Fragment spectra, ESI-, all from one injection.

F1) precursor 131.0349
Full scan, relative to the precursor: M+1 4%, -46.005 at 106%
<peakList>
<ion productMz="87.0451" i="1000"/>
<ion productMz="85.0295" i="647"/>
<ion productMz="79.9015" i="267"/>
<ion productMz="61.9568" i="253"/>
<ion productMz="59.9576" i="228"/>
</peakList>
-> Composition C5H7O4-; not identified further. Estimated probability 1.00. tR 8.9 min. CE 40.
Peak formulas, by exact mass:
85.0295: C4H5O2- loss of CH2O2
87.0451: C4H7O2- loss of CO2

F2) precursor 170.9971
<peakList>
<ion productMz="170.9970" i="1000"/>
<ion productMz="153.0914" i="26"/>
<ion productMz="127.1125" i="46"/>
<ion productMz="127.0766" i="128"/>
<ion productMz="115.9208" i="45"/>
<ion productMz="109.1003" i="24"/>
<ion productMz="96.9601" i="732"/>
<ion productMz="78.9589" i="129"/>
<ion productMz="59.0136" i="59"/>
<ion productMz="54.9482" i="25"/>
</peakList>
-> Composition C3H7O6S-; not identified further. Estimated probability 0.91. tR 8.9 min. CE 40.
Peak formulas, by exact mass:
59.0136: C2H3O2-
96.9601: HO4S- loss of C3H6O2
170.9970: C3H7O6S- precursor

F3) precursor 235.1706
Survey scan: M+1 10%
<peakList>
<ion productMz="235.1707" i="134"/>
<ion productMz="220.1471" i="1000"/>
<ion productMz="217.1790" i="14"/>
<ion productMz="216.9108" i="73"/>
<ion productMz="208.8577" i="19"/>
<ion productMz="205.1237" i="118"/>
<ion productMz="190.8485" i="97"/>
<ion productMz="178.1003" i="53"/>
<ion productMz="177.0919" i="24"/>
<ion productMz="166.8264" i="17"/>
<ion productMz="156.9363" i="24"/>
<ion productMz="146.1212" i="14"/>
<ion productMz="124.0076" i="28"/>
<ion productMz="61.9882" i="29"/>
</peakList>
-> Likely formula C15H24O2 ([M-H]-, ion C15H23O2-). Likely class: Phenols. Estimated probability 0.99. tR 8.9 min. CE 40.
Peak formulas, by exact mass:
205.1237: C13H17O2- loss of C2H6
220.1471: C14H20O2-•
235.1707: C15H23O2- precursor
Ranked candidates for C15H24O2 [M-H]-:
2,6-di-tert-butyl-4-methoxyphenol, COc1cc(C(C)(C)C)c(O)c(C(C)(C)C)c1 31%
2,5-Di-tert-butyl-4-methoxyphenol, COc1cc(C(C)(C)C)c(O)cc1C(C)(C)C 16%
other 53%

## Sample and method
Acquired on: Thermo Q Exactive HF-X Orbitrap
Sample metadata: method: negative ion data-dependent MS/MS; run type: pooled QC; material: Blood (serum); chromatography: HILIC; SeQuant ZIC- pHILIC (150 x 2.1mm,5um)
Data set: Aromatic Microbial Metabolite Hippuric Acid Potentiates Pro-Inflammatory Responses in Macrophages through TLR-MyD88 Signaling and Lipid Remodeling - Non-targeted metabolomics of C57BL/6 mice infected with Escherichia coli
